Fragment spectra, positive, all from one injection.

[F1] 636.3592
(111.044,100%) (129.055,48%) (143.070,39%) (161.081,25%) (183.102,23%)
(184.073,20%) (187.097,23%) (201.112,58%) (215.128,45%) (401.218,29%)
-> Likely formula C30H50O13 ([M+NH4]+, ion C30H54NO13+). Confidence 0.99. Retention time: 9.7 min.
Peaks: m/z 111.044 C6H7O2+; m/z 129.055 C6H9O3+; m/z 143.070 C7H11O3+; m/z 161.081 C7H13O4+; m/z 183.102 C10H15O3+; m/z 184.073 C9H12O4+•; m/z 187.097 C9H15O4+; m/z 201.112 C10H17O4+; m/z 215.128 C11H19O4+; m/z 401.218 C20H33O8+

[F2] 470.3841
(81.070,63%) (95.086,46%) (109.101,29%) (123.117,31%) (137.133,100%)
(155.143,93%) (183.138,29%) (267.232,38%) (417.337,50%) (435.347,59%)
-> Composition C27H52NO5+; not identified further. Confidence 1.00. Retention time: 10.0 min.
Peaks: m/z 81.070 C6H9+; m/z 95.086 C7H11+; m/z 109.101 C8H13+; m/z 123.117 C9H15+; m/z 137.133 C10H17+; m/z 155.143 C10H19O+; m/z 183.138 C11H19O2+; m/z 267.232 C17H31O2+; m/z 417.337 C27H45O3+ (2 H2O + NH3 lost); m/z 435.347 C27H47O4+ (H2O + NH3 lost)

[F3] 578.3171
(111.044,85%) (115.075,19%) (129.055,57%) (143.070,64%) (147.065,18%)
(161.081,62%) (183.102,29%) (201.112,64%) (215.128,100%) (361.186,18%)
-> Likely formula C27H44O12 ([M+NH4]+, ion C27H48NO12+). Class: Carboxylic acids and derivatives. Confidence 0.97. Retention time: 9.5 min.
Structure candidates for C27H44O12 [M+NH4]+, most likely first: COC(=O)CCCCC(=O)OCCCCOC(=O)CCCCC(=O)OCCCCOC(=O)CCCCC(=O)O (in silico), p=0.15; none of these, p=0.85
Peaks: m/z 111.044 C6H7O2+; m/z 115.075 C6H11O2+; m/z 129.055 C6H9O3+; m/z 143.070 C7H11O3+; m/z 147.065 C6H11O4+; m/z 161.081 C7H13O4+; m/z 183.102 C10H15O3+; m/z 201.112 C10H17O4+; m/z 215.128 C11H19O4+; m/z 361.186 C17H29O8+

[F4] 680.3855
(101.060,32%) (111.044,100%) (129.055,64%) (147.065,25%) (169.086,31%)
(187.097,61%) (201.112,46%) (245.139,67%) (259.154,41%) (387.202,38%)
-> Likely formula C32H54O14 ([M+NH4]+, ion C32H58NO14+). Confidence 0.95. Retention time: 9.2 min.
Peaks: m/z 101.060 C5H9O2+; m/z 111.044 C6H7O2+; m/z 129.055 C6H9O3+; m/z 147.065 C6H11O4+; m/z 169.086 C9H13O3+; m/z 187.097 C9H15O4+; m/z 201.112 C10H17O4+; m/z 245.139 C12H21O5+; m/z 259.154 C13H23O5+; m/z 387.202 C19H31O8+

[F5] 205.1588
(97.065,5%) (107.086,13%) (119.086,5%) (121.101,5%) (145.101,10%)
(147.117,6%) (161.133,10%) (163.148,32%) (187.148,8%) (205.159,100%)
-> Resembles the [M+H-2H2O]+ spectrum of 5-hydroxyculmorin (CC1(C)C(O)CCC2(C)C3C(O)CC2(C)C(O)C31, m/z 219.1743); the precursor differs by -CH2. (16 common, 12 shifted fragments) Ion formula C14H21O+. Treat the relationship as a lead only. Retention time: 10.3 min.
Peaks: m/z 97.065 C6H9O+ (C8H12 lost); m/z 107.086 C8H11+ (C6H10O lost); m/z 119.086 C9H11+ (C5H10O lost); m/z 121.101 C9H13+ (C5H8O lost); m/z 145.101 C11H13+ (C3H8O lost); m/z 147.117 C11H15+ (C3H6O lost); m/z 161.133 C12H17+ (C2H4O lost); m/z 163.148 C12H19+ (C2H2O lost); m/z 187.148 C14H19+ (H2O lost); m/z 205.159 C14H21O+ (precursor)

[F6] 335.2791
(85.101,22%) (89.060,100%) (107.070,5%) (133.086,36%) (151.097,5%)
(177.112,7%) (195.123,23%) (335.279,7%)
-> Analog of Tetraethyleneglycol monobutyl ether (CCCCOCCOCCOCCOCCO); mass difference +84.0939, +C6H12. 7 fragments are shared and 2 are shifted. Ion C18H39O5+, neutral C18H38O5. Treat the relationship as a lead only. Retention time: 10.2 min.
Peaks: m/z 107.070 C4H11O3+; m/z 151.097 C6H15O4+ (C12H24O lost); m/z 195.123 C8H19O5+ (C10H20 lost); m/z 335.279 C18H39O5+ (precursor)

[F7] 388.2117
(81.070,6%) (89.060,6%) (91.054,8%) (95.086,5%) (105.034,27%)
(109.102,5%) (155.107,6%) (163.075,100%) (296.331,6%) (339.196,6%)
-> Composition C22H30NO5+; not identified further. Confidence 0.96. Retention time: 10.4 min.
Peaks: m/z 81.070 C6H9+; m/z 91.054 C7H7+; m/z 95.086 C7H11+; m/z 105.034 C7H5O+; m/z 109.102 C8H13+; m/z 155.107 C9H15O2+; m/z 163.075 C10H11O2+

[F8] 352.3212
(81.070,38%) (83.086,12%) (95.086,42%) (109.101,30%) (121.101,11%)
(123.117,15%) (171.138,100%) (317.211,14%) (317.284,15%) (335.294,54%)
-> Composition C22H42NO2+; not identified further. Confidence 1.00. Retention time: 9.7 min.
Peaks: m/z 81.070 C6H9+; m/z 83.086 C6H11+; m/z 95.086 C7H11+; m/z 109.101 C8H13+; m/z 121.101 C9H13+; m/z 123.117 C9H15+; m/z 171.138 C10H19O2+ (C12H23N lost); m/z 317.284 C22H37O+ (H2O + NH3 lost); m/z 335.294 C22H39O2+ (NH3 lost)

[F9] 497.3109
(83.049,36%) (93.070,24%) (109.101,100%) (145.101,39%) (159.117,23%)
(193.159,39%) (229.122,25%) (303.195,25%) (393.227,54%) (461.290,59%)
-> Composition C27H45O8+; not identified further. Confidence 0.98. Retention time: 10.2 min.
Peaks: m/z 83.049 C5H7O+; m/z 93.070 C7H9+; m/z 109.101 C8H13+; m/z 145.101 C11H13+; m/z 159.117 C12H15+; m/z 193.159 C13H21O+; m/z 229.122 C15H17O2+; m/z 303.195 C19H27O3+ (C8H18O5 lost); m/z 393.227 C22H33O6+ (C5H12O2 lost); m/z 461.290 C27H41O6+ (2 H2O lost)

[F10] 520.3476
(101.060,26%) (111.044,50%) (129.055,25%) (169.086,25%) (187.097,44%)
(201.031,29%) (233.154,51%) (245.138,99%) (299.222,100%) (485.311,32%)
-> Likely formula C26H46O9 ([M+NH4]+, ion C26H50NO9+). Confidence 0.96. Retention time: 10.6 min.
Peaks: m/z 101.060 C5H9O2+; m/z 111.044 C6H7O2+; m/z 129.055 C6H9O3+; m/z 169.086 C9H13O3+; m/z 187.097 C9H15O4+; m/z 233.154 C15H21O2+; m/z 245.138 C12H21O5+; m/z 299.222 C17H31O4+; m/z 485.311 C26H45O8+ (H2O + NH3 lost)

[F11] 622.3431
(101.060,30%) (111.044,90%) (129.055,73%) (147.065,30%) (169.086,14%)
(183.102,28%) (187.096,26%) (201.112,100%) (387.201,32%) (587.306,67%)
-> Likely formula C29H48O13 ([M+NH4]+, ion C29H52NO13+). Confidence 0.99. Retention time: 9.0 min.
Peaks: m/z 101.060 C5H9O2+; m/z 111.044 C6H7O2+; m/z 129.055 C6H9O3+; m/z 147.065 C6H11O4+; m/z 169.086 C9H13O3+; m/z 183.102 C10H15O3+; m/z 187.096 C9H15O4+; m/z 201.112 C10H17O4+; m/z 387.201 C19H31O8+; m/z 587.306 C29H47O12+ (H2O + NH3 lost)

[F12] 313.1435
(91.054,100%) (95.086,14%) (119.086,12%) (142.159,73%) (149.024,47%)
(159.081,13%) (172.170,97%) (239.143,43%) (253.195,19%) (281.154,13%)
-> Likely formula C19H20O4 ([M+H]+, ion C19H21O4+). Class: Benzene and substituted derivatives. Confidence 0.92. Retention time: 10.5 min.
Peaks: m/z 91.054 C7H7+; m/z 95.086 C7H11+; m/z 119.086 C9H11+ (C10H10O4 lost); m/z 149.024 C8H5O3+ (C11H16O lost); m/z 159.081 C11H11O+ (C8H10O3 lost); m/z 239.143 C17H19O+ (C2H2O3 lost)

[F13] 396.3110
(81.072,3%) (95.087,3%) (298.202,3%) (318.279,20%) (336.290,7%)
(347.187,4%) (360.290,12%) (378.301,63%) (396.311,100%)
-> Composition C23H42NO4+; not identified further. Confidence 1.00. Retention time: 9.2 min.
Peaks: m/z 298.202 C16H28NO4+ (C7H14 lost); m/z 318.279 C21H36NO+ (C2H6O3 lost); m/z 336.290 C21H38NO2+ (C2H4O2 lost); m/z 360.290 C23H38NO2+ (2 H2O lost); m/z 378.301 C23H40NO3+ (H2O lost); m/z 396.311 C23H42NO4+ (precursor)

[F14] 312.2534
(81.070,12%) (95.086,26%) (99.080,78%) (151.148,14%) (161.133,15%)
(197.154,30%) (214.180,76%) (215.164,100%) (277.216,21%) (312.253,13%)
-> Composition C18H34NO3+; not identified further. Confidence 0.99. Retention time: 9.4 min.
Peaks: m/z 81.070 C6H9+; m/z 95.086 C7H11+; m/z 99.080 C6H11O+; m/z 151.148 C11H19+ (C7H15NO3 lost); m/z 161.133 C12H17+ (C6H17NO3 lost); m/z 197.154 C12H21O2+ (C6H13NO lost); m/z 214.180 C12H24NO2+ (C6H10O lost); m/z 215.164 C12H23O3+ (C6H11N lost); m/z 277.216 C18H29O2+ (H2O + NH3 lost); m/z 312.253 C18H34NO3+ (precursor)

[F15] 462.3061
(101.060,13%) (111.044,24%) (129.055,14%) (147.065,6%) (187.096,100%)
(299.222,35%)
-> Likely formula C23H40O8 ([M+NH4]+, ion C23H44NO8+). Confidence 0.85. Retention time: 10.4 min.
Peaks: m/z 101.060 C5H9O2+; m/z 111.044 C6H7O2+; m/z 129.055 C6H9O3+; m/z 147.065 C6H11O4+; m/z 187.096 C9H15O4+; m/z 299.222 C17H31O4+ (C6H13NO4 lost)

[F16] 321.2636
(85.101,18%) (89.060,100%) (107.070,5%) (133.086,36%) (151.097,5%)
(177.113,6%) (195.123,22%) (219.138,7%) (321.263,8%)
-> Composition C17H37O5+; not identified further. Class: Organooxygen compounds. Confidence 1.00. Retention time: 9.9 min.
Peaks: m/z 85.101 C6H13+; m/z 107.070 C4H11O3+; m/z 151.097 C6H15O4+ (C11H22O lost); m/z 195.123 C8H19O5+ (C9H18 lost); m/z 321.263 C17H37O5+ (precursor)

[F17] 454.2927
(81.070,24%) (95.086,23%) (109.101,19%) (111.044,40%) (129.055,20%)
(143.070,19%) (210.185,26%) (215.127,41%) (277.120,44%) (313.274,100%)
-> Level 3: LPE 16:0 | C21H44NO7P | [M+H]+. Retention time: 10.0 min.
Peaks: m/z 81.070 C6H9+; m/z 95.086 C7H11+; m/z 109.101 C8H13+; m/z 111.044 C6H7O2+; m/z 129.055 C6H9O3+; m/z 143.070 C7H11O3+; m/z 210.185 C13H24NO+; m/z 215.127 C11H19O4+; m/z 313.274 C19H37O3+ (C2H8NO4P lost)

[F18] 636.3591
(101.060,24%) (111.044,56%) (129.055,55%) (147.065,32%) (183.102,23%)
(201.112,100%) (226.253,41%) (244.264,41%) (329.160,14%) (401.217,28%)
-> Composition C30H54NO13+; not identified further. Confidence 0.95. Retention time: 9.2 min.
Peaks: m/z 101.060 C5H9O2+; m/z 111.044 C6H7O2+; m/z 129.055 C6H9O3+; m/z 147.065 C6H11O4+; m/z 183.102 C10H15O3+; m/z 201.112 C10H17O4+; m/z 226.253 C15H32N+; m/z 244.264 C15H34NO+; m/z 329.160 C16H25O7+; m/z 401.217 C20H33O8+

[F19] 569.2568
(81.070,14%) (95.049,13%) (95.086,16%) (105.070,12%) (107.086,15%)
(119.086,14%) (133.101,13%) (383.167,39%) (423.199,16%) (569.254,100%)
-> Likely formula C26H42O12 ([M+Na]+, ion C26H42NaO12+). Class: Carboxylic acids and derivatives. Another ion of the same compound would help confirm this. Confidence 0.92. Retention time: 9.4 min.
Peaks: m/z 81.070 C6H9+; m/z 95.049 C6H7O+; m/z 95.086 C7H11+; m/z 105.070 C8H9+; m/z 107.086 C8H11+; m/z 119.086 C9H11+; m/z 133.101 C10H13+; m/z 383.167 C17H28NaO8+ (C9H14O4 lost); m/z 423.199 C20H32NaO8+ (C6H10O4 lost); m/z 569.254 C26H42NaO12+ (precursor)

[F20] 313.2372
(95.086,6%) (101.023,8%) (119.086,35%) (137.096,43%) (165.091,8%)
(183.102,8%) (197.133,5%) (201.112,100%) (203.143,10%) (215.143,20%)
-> Likely formula C18H32O4 ([M+H]+, ion C18H33O4+). Confidence 0.95. Retention time: 10.6 min.
Peaks: m/z 95.086 C7H11+; m/z 101.023 C4H5O3+; m/z 119.086 C9H11+ (C9H22O4 lost); m/z 137.096 C9H13O+ (C9H20O3 lost); m/z 165.091 C10H13O2+ (C8H20O2 lost); m/z 183.102 C10H15O3+ (C8H18O lost); m/z 197.133 C15H17+ (C3H16O4 lost); m/z 201.112 C10H17O4+ (C8H16 lost); m/z 215.143 C15H19O+ (C3H14O3 lost)

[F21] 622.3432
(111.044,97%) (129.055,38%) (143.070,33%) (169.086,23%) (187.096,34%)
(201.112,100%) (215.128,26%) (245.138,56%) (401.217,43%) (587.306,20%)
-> Likely formula C29H48O13 ([M+NH4]+, ion C29H52NO13+). Confidence 0.99. Retention time: 9.6 min.
Peaks: m/z 111.044 C6H7O2+; m/z 129.055 C6H9O3+; m/z 143.070 C7H11O3+; m/z 169.086 C9H13O3+; m/z 187.096 C9H15O4+; m/z 201.112 C10H17O4+; m/z 215.128 C11H19O4+; m/z 245.138 C12H21O5+; m/z 401.217 C20H33O8+; m/z 587.306 C29H47O12+ (H2O + NH3 lost)

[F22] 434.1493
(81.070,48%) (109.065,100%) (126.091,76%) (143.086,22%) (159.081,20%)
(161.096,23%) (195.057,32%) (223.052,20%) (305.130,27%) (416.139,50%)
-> Likely formula C20H29Cl2NO5 ([M+H]+, ion C20H30Cl2NO5+). Confidence 0.90. Retention time: 9.1 min.
Peaks: m/z 81.070 C6H9+; m/z 109.065 C7H9O+; m/z 126.091 C7H12NO+; m/z 143.086 C11H11+; m/z 159.081 C11H11O+; m/z 161.096 C11H13O+; m/z 195.057 C11H12ClO+; m/z 223.052 C12H12ClO2+; m/z 305.130 C18H22ClO2+ (C2H8ClNO3 lost); m/z 416.139 C20H28Cl2NO4+ (H2O lost)

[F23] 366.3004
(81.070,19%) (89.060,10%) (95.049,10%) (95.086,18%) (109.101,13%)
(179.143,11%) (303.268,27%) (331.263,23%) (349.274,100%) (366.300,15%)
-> Composition C22H40NO3+; not identified further. Confidence 1.00. Retention time: 10.4 min.
Peaks: m/z 81.070 C6H9+; m/z 95.049 C6H7O+; m/z 95.086 C7H11+; m/z 109.101 C8H13+; m/z 179.143 C12H19O+ (C10H21NO2 lost); m/z 303.268 C21H35O+ (CH5NO2 lost); m/z 331.263 C22H35O2+ (H2O + NH3 lost); m/z 349.274 C22H37O3+ (NH3 lost); m/z 366.300 C22H40NO3+ (precursor)

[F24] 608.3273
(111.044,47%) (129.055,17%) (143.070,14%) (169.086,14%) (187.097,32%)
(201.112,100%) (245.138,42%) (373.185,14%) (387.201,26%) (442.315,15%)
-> Likely formula C28H46O13 ([M+NH4]+, ion C28H50NO13+). Confidence 0.95. Retention time: 9.5 min.
Peaks: m/z 111.044 C6H7O2+; m/z 129.055 C6H9O3+; m/z 143.070 C7H11O3+; m/z 169.086 C9H13O3+; m/z 187.097 C9H15O4+; m/z 201.112 C10H17O4+; m/z 245.138 C12H21O5+; m/z 373.185 C18H29O8+; m/z 387.201 C19H31O8+

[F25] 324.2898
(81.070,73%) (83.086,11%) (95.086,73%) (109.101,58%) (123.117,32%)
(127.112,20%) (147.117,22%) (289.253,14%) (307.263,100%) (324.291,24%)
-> Composition C20H38NO2+; not identified further. Confidence 1.00. Retention time: 10.5 min.
Peaks: m/z 81.070 C6H9+; m/z 83.086 C6H11+; m/z 95.086 C7H11+; m/z 109.101 C8H13+; m/z 123.117 C9H15+; m/z 127.112 C8H15O+ (C12H23NO lost); m/z 147.117 C11H15+ (C9H23NO2 lost); m/z 289.253 C20H33O+ (H2O + NH3 lost); m/z 307.263 C20H35O2+ (NH3 lost); m/z 324.291 C20H38NO2+ (precursor)

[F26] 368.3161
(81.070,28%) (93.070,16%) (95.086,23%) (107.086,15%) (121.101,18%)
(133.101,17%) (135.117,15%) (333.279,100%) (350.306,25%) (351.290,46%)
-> Composition C22H42NO3+; not identified further. Confidence 1.00. Retention time: 10.1 min.
Peaks: m/z 81.070 C6H9+; m/z 93.070 C7H9+; m/z 95.086 C7H11+; m/z 107.086 C8H11+; m/z 121.101 C9H13+; m/z 133.101 C10H13+; m/z 135.117 C10H15+; m/z 333.279 C22H37O2+ (H2O + NH3 lost); m/z 350.306 C22H40NO2+ (H2O lost); m/z 351.290 C22H39O3+ (NH3 lost)

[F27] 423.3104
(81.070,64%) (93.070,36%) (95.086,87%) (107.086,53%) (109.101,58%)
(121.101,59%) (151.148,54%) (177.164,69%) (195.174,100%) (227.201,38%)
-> Composition C25H43O5+; not identified further. Confidence 0.99. Retention time: 10.6 min.
Peaks: m/z 81.070 C6H9+; m/z 93.070 C7H9+; m/z 95.086 C7H11+; m/z 107.086 C8H11+; m/z 109.101 C8H13+; m/z 121.101 C9H13+; m/z 151.148 C11H19+; m/z 177.164 C13H21+; m/z 195.174 C13H23O+; m/z 227.201 C14H27O2+ (C11H16O3 lost)

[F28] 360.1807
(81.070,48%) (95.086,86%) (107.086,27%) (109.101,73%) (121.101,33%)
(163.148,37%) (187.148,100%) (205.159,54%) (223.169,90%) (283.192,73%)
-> Composition C20H26NO5+; not identified further. Confidence 0.91. Retention time: 9.9 min.
Peaks: m/z 81.070 C6H9+; m/z 95.086 C7H11+; m/z 107.086 C8H11+; m/z 109.101 C8H13+; m/z 121.101 C9H13+; m/z 163.148 C12H19+ (C8H7NO5 lost); m/z 187.148 C14H19+ (C6H7NO5 lost); m/z 205.159 C14H21O+ (C6H5NO4 lost); m/z 223.169 C14H23O2+ (C6H3NO3 lost)

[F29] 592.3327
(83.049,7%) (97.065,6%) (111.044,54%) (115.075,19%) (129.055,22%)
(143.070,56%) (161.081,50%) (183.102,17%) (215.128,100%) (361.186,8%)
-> Likely formula C28H46O12 ([M+NH4]+, ion C28H50NO12+). Confidence 0.98. Retention time: 10.1 min.
Peaks: m/z 83.049 C5H7O+; m/z 97.065 C6H9O+; m/z 111.044 C6H7O2+; m/z 115.075 C6H11O2+; m/z 129.055 C6H9O3+; m/z 143.070 C7H11O3+; m/z 161.081 C7H13O4+; m/z 183.102 C10H15O3+; m/z 215.128 C11H19O4+; m/z 361.186 C17H29O8+

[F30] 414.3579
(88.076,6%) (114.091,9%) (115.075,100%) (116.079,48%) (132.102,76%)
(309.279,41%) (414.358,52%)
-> Composition C24H48NO4+; not identified further. Class: Fatty Acyls. Confidence 0.91. Retention time: 10.1 min.
Peaks: m/z 88.076 C4H10NO+; m/z 114.091 C6H12NO+; m/z 115.075 C6H11O2+; m/z 132.102 C6H14NO2+; m/z 309.279 C20H37O2+ (C4H11NO2 lost); m/z 414.358 C24H48NO4+ (precursor)

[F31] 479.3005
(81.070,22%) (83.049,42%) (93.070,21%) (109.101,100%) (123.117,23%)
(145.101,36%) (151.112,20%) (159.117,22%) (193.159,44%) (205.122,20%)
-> Composition C27H43O7+; not identified further. Confidence 1.00. Retention time: 10.2 min.
Peaks: m/z 81.070 C6H9+; m/z 83.049 C5H7O+; m/z 93.070 C7H9+; m/z 109.101 C8H13+; m/z 123.117 C9H15+; m/z 145.101 C11H13+; m/z 151.112 C10H15O+; m/z 159.117 C12H15+; m/z 193.159 C13H21O+; m/z 205.122 C13H17O2+

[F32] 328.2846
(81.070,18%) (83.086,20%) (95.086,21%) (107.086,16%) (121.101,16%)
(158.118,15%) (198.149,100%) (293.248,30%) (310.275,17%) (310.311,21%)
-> Composition C19H38NO3+; not identified further. Confidence 0.95. Retention time: 10.6 min.
Peaks: m/z 81.070 C6H9+; m/z 83.086 C6H11+; m/z 95.086 C7H11+; m/z 107.086 C8H11+; m/z 121.101 C9H13+; m/z 158.118 C8H16NO2+ (C11H22O lost); m/z 198.149 C11H20NO2+ (C8H18O lost); m/z 293.248 C19H33O2+ (H2O + NH3 lost); m/z 310.275 C19H36NO2+ (H2O lost)

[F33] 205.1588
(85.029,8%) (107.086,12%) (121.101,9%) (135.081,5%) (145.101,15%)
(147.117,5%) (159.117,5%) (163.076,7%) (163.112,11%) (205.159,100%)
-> Composition C14H21O+; not identified further. Confidence 1.00. Retention time: 9.7 min.
Peaks: m/z 107.086 C8H11+ (C6H10O lost); m/z 121.101 C9H13+ (C5H8O lost); m/z 135.081 C9H11O+ (C5H10 lost); m/z 145.101 C11H13+ (C3H8O lost); m/z 147.117 C11H15+ (C3H6O lost); m/z 159.117 C12H15+ (C2H6O lost); m/z 163.112 C11H15O+ (C3H6 lost); m/z 205.159 C14H21O+ (precursor)

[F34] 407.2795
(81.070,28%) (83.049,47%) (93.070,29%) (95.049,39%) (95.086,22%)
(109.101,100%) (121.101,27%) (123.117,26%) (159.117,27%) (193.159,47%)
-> Composition C24H39O5+; not identified further. Confidence 1.00. Retention time: 10.1 min.
Peaks: m/z 81.070 C6H9+; m/z 83.049 C5H7O+; m/z 93.070 C7H9+; m/z 95.049 C6H7O+; m/z 95.086 C7H11+; m/z 109.101 C8H13+; m/z 121.101 C9H13+; m/z 123.117 C9H15+; m/z 159.117 C12H15+; m/z 193.159 C13H21O+

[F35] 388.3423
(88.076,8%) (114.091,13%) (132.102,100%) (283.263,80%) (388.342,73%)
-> Composition C22H46NO4+; not identified further. Class: Fatty Acyls. Confidence 1.00. Retention time: 9.9 min.
Peaks: m/z 88.076 C4H10NO+; m/z 114.091 C6H12NO+; m/z 132.102 C6H14NO2+; m/z 283.263 C18H35O2+ (C4H11NO2 lost); m/z 388.342 C22H46NO4+ (precursor)

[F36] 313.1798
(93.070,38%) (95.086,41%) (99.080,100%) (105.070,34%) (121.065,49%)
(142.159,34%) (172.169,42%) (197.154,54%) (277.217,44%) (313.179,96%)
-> Composition C20H25O3+; not identified further. Confidence 0.99. Retention time: 10.0 min.
Peaks: m/z 93.070 C7H9+; m/z 95.086 C7H11+; m/z 99.080 C6H11O+; m/z 105.070 C8H9+; m/z 121.065 C8H9O+ (C12H16O2 lost); m/z 197.154 C12H21O2+ (C8H4O lost); m/z 313.179 C20H25O3+ (precursor)

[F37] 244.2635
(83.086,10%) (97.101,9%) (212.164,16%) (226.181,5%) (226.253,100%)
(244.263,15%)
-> Likely formula C15H33NO ([M+H]+, ion C15H34NO+). Confidence 0.95. Retention time: 9.2 min.
Peaks: m/z 83.086 C6H11+ (C9H23NO lost); m/z 97.101 C7H13+ (C8H21NO lost); m/z 226.253 C15H32N+ (H2O lost); m/z 244.263 C15H34NO+ (precursor)

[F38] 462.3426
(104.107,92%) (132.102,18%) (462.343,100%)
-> Composition C24H48NO7+; not identified further. Confidence 0.90. Retention time: 9.5 min.
Peaks: m/z 104.107 C5H14NO+; m/z 132.102 C6H14NO2+; m/z 462.343 C24H48NO7+ (precursor)

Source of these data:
Source given for the study: Ocean Environmental Samples
Mass spectrometer: Q Exactive
Method: Q Exactive LC-MS
Title: 220420 PlumesBlooms EnvMetabOrbi
MassIVE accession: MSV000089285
